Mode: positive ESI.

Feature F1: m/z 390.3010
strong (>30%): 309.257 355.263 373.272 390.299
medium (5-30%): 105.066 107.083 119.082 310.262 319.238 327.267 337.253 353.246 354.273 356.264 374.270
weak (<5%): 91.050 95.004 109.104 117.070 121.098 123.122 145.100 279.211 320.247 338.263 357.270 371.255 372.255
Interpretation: Ion formula C24H40NO3+; adduct and structure open. Confidence 0.99. Observed at 16.1 min.

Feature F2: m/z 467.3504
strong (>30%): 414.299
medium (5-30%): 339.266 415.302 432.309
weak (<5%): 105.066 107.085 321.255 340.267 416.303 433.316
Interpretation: C26H43NO5, [M+NH4]+: Glycoursodeoxycholic acid or an isomer (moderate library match). CC(CCC(=O)NCC(=O)O)C1CCC2C3C(O)CC4CC(O)CCC4(C)C3CCC12C. Observed at 16.9 min.

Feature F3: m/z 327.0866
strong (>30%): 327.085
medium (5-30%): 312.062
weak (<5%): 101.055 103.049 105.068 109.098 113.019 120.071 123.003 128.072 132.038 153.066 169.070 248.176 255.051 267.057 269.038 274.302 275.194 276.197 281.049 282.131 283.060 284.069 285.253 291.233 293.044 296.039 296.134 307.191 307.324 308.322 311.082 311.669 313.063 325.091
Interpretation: Ion C18H15O6+, likely [M+H]+ of C18H14O6; structure open. Confidence 0.93. Observed at 17.2 min.

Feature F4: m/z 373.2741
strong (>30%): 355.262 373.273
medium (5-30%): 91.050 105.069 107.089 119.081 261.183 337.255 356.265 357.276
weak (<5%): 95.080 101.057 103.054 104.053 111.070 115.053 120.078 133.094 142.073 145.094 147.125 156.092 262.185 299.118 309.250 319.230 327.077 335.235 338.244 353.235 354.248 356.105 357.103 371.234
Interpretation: Ion formula C24H37O3+; adduct and structure open. Confidence 0.91. Observed at 16.3 min.

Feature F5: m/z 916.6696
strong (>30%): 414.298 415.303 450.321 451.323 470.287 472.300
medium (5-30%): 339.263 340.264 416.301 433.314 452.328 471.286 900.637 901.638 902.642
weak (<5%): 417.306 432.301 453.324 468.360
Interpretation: Ion formula C52H90N3O10+; adduct and structure open. This ion alone may not settle the call. Confidence 0.95. Observed at 17.3 min.

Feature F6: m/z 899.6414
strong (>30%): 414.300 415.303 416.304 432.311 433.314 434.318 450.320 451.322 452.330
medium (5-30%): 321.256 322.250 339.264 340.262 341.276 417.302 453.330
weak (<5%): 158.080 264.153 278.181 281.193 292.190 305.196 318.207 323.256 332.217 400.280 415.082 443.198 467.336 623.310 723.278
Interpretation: Ion formula C52H87N2O10+; adduct and structure open. Likely class: Steroids and steroid derivatives. Confidence 1.00. Observed at 16.8 min.

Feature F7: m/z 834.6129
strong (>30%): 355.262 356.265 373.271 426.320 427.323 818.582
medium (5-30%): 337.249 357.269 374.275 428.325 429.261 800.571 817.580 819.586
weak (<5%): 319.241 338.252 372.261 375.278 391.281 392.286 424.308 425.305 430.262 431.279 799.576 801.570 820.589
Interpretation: Ion formula C48H84NO10+; adduct and structure open. Likely class: Steroids and steroid derivatives. Confidence 0.97. Observed at 16.4 min.

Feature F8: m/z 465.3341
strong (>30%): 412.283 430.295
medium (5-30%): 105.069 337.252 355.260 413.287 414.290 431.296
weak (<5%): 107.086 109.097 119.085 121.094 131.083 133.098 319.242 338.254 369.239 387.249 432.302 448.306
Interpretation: Ion C26H45N2O5+, likely [M+NH4]+ of C26H41NO5; structure open. Likely class: Steroids and steroid derivatives. Confidence 0.98. Observed at 17.1 min.

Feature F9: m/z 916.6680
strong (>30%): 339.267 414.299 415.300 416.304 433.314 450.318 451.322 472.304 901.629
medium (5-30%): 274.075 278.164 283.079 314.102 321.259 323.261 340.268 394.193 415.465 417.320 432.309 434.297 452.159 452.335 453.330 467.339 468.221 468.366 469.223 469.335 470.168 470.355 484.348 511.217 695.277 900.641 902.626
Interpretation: Ion formula C52H90N3O10+; adduct and structure open. This ion alone may not settle the call. Confidence 0.96. Observed at 16.9 min.

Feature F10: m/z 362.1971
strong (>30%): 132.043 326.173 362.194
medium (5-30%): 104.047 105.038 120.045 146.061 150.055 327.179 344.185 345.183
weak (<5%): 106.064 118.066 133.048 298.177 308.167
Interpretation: Ion C20H28NO5+, likely [M+H]+ of C20H27NO5; structure open. Confidence 0.80. Observed at 17.2 min.

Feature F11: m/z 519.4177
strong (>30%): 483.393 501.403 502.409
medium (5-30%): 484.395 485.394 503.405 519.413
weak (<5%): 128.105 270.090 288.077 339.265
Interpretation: Ion C31H55N2O4+, likely [M+H]+ of C31H54N2O4; structure open. Likely class: Steroids and steroid derivatives. Confidence 0.96. Observed at 17.3 min.
Candidates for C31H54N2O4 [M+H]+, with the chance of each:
  CC(=O)NCCCCCNC(=O)CCC(C)C1CCC2C3CCC4CC(O)CCC4(C)C3CC(O)C12C (in silico) 0.16
  none of these 0.84

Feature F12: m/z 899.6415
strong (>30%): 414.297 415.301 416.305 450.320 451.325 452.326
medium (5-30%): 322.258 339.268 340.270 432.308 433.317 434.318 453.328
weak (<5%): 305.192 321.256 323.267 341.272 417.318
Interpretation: Ion formula C52H87N2O10+; adduct and structure open. Likely class: Steroids and steroid derivatives. Confidence 1.00. Observed at 17.3 min.

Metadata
Organism: Streptomyces
Instrument: micrOTOF-Q II
Extract: ethyl acetate
Method: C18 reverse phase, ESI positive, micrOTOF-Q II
Medium: A1 liquid medium
Insecticidal activity class: A
Material: bacterial culture extract
Title: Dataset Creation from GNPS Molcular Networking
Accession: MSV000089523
